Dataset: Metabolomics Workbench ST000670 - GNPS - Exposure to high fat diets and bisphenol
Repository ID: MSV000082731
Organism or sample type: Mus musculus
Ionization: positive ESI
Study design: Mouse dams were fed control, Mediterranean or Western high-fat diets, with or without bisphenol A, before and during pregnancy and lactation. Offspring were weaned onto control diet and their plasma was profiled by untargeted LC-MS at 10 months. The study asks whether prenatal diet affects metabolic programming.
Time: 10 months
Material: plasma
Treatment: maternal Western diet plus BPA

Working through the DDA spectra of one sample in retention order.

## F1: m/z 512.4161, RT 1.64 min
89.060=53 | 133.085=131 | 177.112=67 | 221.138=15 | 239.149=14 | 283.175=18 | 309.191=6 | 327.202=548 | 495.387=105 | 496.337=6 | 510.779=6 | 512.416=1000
C26H58NO8+; most likely C26H54O8 as [M+NH4]+. No structure assigned. Class: Organooxygen compounds. Estimated probability 0.97.
Annotated peaks: 89.060 = C4H9O2+; 133.085 = C6H13O3+; 177.112 = C8H17O4+; 327.202 = C14H31O8+; 495.387 = C26H55O8+ loss of NH3; 512.416 = C26H58NO8+ precursor
Structure candidates for C26H54O8 [M+NH4]+, most likely first: Dodecylheptaglycol, CCCCCCCCCCCCOCCOCCOCCOCCOCCOCCOCCO: 0.18; CCCCCCCCCCC(C)OCCOCCOCCOCCOCCOCCOCCO (in silico): 0.07; CCCCCCCC(CCCC)OCCOCCOCCOCCOCCOCCOCCO: 0.06; none of these: 0.69

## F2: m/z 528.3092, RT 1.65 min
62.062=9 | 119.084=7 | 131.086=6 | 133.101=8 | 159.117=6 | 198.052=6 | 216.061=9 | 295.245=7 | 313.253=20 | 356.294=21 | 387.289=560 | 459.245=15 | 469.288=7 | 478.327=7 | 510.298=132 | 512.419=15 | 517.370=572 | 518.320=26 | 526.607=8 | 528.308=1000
Level 3: LPE 22:5 | C27H46NO7P | [M+H]+. Double-bond position and branching are not determined.
Annotated peaks: 387.289 = C25H39O3+; 510.298 = C27H45NO6P+ loss of H2O; 528.308 = C27H47NO7P+ precursor

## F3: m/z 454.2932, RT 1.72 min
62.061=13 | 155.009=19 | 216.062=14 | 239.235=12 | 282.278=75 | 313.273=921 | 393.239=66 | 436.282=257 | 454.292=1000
lysophosphatidylethanolamine; LPE 16:0; C21H44NO7P; [M+H]+.
Annotated peaks: 282.278 = C18H36NO+; 313.273 = C19H37O3+; 393.239 = C19H38O6P+ loss of C2H7NO; 436.282 = C21H43NO6P+ loss of H2O; 454.292 = C21H45NO7P+ precursor

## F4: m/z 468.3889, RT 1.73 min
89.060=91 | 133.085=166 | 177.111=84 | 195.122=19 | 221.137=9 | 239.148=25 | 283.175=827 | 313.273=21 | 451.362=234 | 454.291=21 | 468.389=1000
C24H54NO7+; most likely C24H50O7 as [M+NH4]+. No structure assigned. Class: Organooxygen compounds. Estimated probability 0.98.
Annotated peaks: 283.175 = C12H27O7+; 451.362 = C24H51O7+ loss of NH3; 468.389 = C24H54NO7+ precursor
Structure candidates for C24H50O7 [M+NH4]+, most likely first: Hexaethylene glycol monododecyl ether, CCCCCCCCCCCCOCCOCCOCCOCCOCCOCCO: 0.45; CCCCCCCCCCC(C)OCCOCCOCCOCCOCCOCCO (in silico): 0.04; CCCCCCCC(CCCC)OCCOCCOCCOCCOCCOCCO: 0.03; none of these: 0.48

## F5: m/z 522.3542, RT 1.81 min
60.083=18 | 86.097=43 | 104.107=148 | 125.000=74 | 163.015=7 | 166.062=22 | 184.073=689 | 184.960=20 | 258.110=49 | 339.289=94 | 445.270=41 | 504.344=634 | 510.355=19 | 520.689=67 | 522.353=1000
Fragments are those of a lysophosphatidylcholine. Mass fits LPC 18:1, C26H52NO7P, as [M+H]+.
Annotated peaks: 104.107 = C5H14NO+; 125.000 = C2H6O4P+; 184.073 = C5H15NO4P+; 339.289 = C21H39O3+; 445.270 = C23H42O6P+ loss of C3H11NO; 504.344 = C26H51NO6P+ loss of H2O; 522.353 = C26H53NO7P+ precursor

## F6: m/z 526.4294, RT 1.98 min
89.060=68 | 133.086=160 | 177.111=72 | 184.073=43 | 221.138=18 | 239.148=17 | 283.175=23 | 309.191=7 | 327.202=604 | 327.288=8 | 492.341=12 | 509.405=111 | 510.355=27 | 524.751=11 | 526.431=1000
C27H60NO8+; most likely C27H56O8 as [M+NH4]+. No structure assigned. Class: Organooxygen compounds. Estimated probability 0.91.
Annotated peaks: 327.202 = C14H31O8+; 509.405 = C27H57O8+ loss of NH3; 526.431 = C27H60NO8+ precursor

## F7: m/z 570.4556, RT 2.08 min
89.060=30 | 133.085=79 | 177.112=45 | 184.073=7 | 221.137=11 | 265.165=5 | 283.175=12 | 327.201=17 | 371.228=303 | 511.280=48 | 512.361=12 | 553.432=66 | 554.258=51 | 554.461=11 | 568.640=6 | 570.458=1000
C29H64NO9+; most likely C29H60O9 as [M+NH4]+. No structure assigned. Class: Organooxygen compounds. Estimated probability 0.95.
Annotated peaks: 89.060 = C4H9O2+; 133.085 = C6H13O3+; 177.112 = C8H17O4+; 327.201 = C14H31O8+; 371.228 = C16H35O9+; 553.432 = C29H61O9+ loss of NH3; 570.458 = C29H64NO9+ precursor
Structure candidates for C29H60O9 [M+NH4]+, most likely first: CCCCCCCCCCCC(C)OCCOCCOCCOCCOCCOCCOCCOCCO: 0.23; CCCCCCCCCCCCCOCCOCCOCCOCCOCCOCCOCCOCCO: 0.06; CCCCCCC(CCCCCC)OCCOCCOCCOCCOCCOCCOCCOCCO (in silico): 0.03; none of these: 0.68

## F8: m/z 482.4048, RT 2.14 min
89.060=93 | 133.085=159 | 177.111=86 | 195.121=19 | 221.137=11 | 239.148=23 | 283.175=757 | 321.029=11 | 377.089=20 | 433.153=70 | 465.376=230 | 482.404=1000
C25H56NO7+; most likely C25H52O7 as [M+NH4]+. No structure assigned. Class: Organooxygen compounds. Estimated probability 0.94.
Annotated peaks: 283.175 = C12H27O7+; 465.376 = C25H53O7+ loss of NH3; 482.404 = C25H56NO7+ precursor
Structure candidates for C25H52O7 [M+NH4]+, most likely first: CCCCCCCCCCCCCOCCOCCOCCOCCOCCOCCO: 0.22; CCCCCCCCCCCC(C)OCCOCCOCCOCCOCCOCCO (in silico): 0.10; none of these: 0.68

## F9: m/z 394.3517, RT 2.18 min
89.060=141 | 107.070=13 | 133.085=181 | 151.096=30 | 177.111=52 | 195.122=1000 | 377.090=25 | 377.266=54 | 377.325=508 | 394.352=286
C21H48NO5+; most likely C21H44O5 as [M+NH4]+. No structure assigned. Class: Organooxygen compounds. Estimated probability 0.95.
Annotated peaks: 195.122 = C8H19O5+; 377.325 = C21H45O5+ loss of NH3; 394.352 = C21H48NO5+ precursor
Structure candidates for C21H44O5 [M+NH4]+, most likely first: 2-[2-[2-(2-tridecoxyethoxy)ethoxy]ethoxy]ethanol, CCCCCCCCCCCCCOCCOCCOCCOCCO: 0.26; 2-[2-[2-[2-(11-methyldodecoxy)ethoxy]ethoxy]ethoxy]ethanol, CC(C)CCCCCCCCCCOCCOCCOCCOCCO: 0.03; none of these: 0.71

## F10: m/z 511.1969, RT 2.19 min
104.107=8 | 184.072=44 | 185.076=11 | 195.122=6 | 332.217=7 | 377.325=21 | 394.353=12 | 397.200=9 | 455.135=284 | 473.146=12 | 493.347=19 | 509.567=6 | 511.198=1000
Unassigned.

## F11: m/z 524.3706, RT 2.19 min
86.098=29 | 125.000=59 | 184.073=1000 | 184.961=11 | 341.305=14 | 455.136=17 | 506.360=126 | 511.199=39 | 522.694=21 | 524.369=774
Composition C26H55NO7P+; not identified further. Class: Glycerophospholipids. Estimated probability 1.00.
Annotated peaks: 125.000 = C2H6O4P+; 184.073 = C5H15NO4P+; 506.360 = C26H53NO6P+ loss of H2O; 524.369 = C26H55NO7P+ precursor

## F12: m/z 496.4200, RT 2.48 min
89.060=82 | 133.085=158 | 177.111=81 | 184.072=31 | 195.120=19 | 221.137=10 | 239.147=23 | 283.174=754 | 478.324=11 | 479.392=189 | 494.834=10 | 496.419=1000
C26H58NO7+; most likely C26H54O7 as [M+NH4]+. No structure assigned. Class: Organooxygen compounds. Estimated probability 0.99.
Annotated peaks: 283.174 = C12H27O7+; 479.392 = C26H55O7+ loss of NH3; 496.419 = C26H58NO7+ precursor
Structure candidates for C26H54O7 [M+NH4]+, most likely first: 3,6,9,12,15,18-Hexaoxadotriacontan-1-ol, CCCCCCCCCCCCCCOCCOCCOCCOCCOCCOCCO: 0.30; CCCCCCCCCCCCC(C)OCCOCCOCCOCCOCCOCCO (in silico): 0.07; none of these: 0.63

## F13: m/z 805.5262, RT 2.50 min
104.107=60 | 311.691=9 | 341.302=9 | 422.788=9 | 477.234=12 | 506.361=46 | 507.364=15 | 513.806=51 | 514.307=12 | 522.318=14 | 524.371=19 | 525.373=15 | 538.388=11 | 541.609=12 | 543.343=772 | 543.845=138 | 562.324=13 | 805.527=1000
Not annotated.

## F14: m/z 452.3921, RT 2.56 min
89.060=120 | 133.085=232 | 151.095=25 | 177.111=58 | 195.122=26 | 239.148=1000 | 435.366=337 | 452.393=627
C24H54NO6+; most likely C24H50O6 as [M+NH4]+. No structure assigned. Class: Organooxygen compounds. Estimated probability 0.98.
Annotated peaks: 239.148 = C10H23O6+; 435.366 = C24H51O6+ loss of NH3; 452.393 = C24H54NO6+ precursor
Structure candidates for C24H50O6 [M+NH4]+, most likely first: CCCCCCCCCCCCCCOCCOCCOCCOCCOCCO: 0.43; CCCCCCCCCCCCC(C)OCCOCCOCCOCCOCCO (in silico): 0.05; none of these: 0.52

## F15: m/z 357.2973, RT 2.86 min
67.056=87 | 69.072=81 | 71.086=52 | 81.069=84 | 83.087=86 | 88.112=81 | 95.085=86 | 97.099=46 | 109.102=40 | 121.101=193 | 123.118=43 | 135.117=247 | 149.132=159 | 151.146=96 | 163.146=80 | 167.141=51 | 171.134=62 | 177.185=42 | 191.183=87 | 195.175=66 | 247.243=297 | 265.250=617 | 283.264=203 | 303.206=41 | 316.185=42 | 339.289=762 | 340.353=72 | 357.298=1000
Composition C21H41O4+; not identified further. Class: Glycerolipids. Estimated probability 1.00.
Annotated peaks: 71.086 = C5H11+; 81.069 = C6H9+; 95.085 = C7H11+; 109.102 = C8H13+; 121.101 = C9H13+; 135.117 = C10H15+; 149.132 = C11H17+; 247.243 = C18H31+; 265.250 = C18H33O+ loss of C3H8O3; 339.289 = C21H39O3+ loss of H2O; 357.298 = C21H41O4+ precursor

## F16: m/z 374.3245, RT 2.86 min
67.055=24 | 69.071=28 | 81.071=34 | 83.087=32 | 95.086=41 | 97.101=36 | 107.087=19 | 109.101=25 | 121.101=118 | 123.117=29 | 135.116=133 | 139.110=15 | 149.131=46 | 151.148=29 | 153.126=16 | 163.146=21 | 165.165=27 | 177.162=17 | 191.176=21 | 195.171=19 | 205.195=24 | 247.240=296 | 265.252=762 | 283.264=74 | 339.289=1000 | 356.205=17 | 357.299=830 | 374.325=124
[M+NH4]+ of MG 18:1, C21H40O4. Estimated probability 0.91.
Annotated peaks: 95.086 = C7H11+; 121.101 = C9H13+; 135.116 = C10H15+; 149.131 = C11H17+; 247.240 = C18H31+; 265.252 = C18H33O+; 339.289 = C21H39O3+ loss of H2O + NH3; 357.299 = C21H41O4+ loss of NH3; 374.325 = C21H44NO4+ precursor

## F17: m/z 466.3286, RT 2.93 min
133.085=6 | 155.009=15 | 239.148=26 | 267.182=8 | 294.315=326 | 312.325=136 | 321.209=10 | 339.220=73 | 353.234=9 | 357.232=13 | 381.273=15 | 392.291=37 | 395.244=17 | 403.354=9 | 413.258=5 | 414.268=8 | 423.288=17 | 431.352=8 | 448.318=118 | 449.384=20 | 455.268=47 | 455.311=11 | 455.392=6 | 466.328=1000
C23H49NO6P+; most likely C23H48NO6P as [M+H]+. No structure assigned. Class: Glycerophospholipids. Estimated probability 0.94.
Annotated peaks: 155.009 = C3H8O5P+; 294.315 = C20H40N+; 312.325 = C20H42NO+; 381.273 = C19H42O5P+ loss of C4H7NO; 392.291 = C20H43NO4P+ loss of C3H6O2; 423.288 = C21H44O6P+ loss of C2H5N; 448.318 = C23H47NO5P+ loss of H2O; 466.328 = C23H49NO6P+ precursor

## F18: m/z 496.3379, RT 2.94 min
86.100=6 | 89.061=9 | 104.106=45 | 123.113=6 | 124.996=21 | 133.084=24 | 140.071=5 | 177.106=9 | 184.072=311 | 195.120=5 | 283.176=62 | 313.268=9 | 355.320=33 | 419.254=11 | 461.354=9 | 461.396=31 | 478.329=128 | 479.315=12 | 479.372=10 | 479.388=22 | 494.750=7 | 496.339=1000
Composition C24H51NO7P+; not identified further. Class: Glycerophospholipids. Estimated probability 1.00.
Annotated peaks: 104.106 = C5H14NO+; 184.072 = C5H15NO4P+; 355.320 = C22H43O3+; 478.329 = C24H49NO6P+ loss of H2O; 496.339 = C24H51NO7P+ precursor

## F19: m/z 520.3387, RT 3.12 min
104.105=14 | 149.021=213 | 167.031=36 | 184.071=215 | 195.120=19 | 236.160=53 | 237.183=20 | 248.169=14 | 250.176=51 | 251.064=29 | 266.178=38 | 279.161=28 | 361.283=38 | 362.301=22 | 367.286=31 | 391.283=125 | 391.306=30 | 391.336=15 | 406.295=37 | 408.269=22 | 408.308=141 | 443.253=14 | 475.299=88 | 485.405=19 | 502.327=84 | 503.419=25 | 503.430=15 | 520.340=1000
[M+H]+ of LPC 18:2, C26H50NO7P (rule-based lipid annotation). The chain is known only by its carbons and double bonds.
Annotated peaks: 184.071 = C9H12O4+•; 237.183 = C15H25O2+; 279.161 = C19H21NO+•; 361.283 = C20H42O3P+; 391.283 = C24H39O4+; 406.295 = C24H40NO4+; 408.308 = C24H42NO4+; 443.253 = C23H40O6P+ loss of C3H11NO; 502.327 = C26H49NO6P+ loss of H2O; 520.340 = C26H51NO7P+ precursor

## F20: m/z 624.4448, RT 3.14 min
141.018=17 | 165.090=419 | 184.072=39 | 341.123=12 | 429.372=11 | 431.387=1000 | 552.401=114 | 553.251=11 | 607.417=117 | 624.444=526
C35H62NO8+; most likely C35H58O8 as [M+NH4]+. No structure assigned. Estimated probability 1.00.
Annotated peaks: 165.090 = C10H13O2+; 431.387 = C29H51O2+; 552.401 = C35H54NO4+ loss of H8O4; 607.417 = C35H59O8+ loss of NH3; 624.444 = C35H62NO8+ precursor
Structure candidates for C35H58O8 [M+NH4]+, most likely first: Cc1c(C)c2c(c(C)c1OC1OC(C(=O)O)C(O)C(O)C1O)CCC(C)(CCCC(C)CCCC(C)CCCC(C)C)O2 (in silico): 0.23; none of these: 0.77
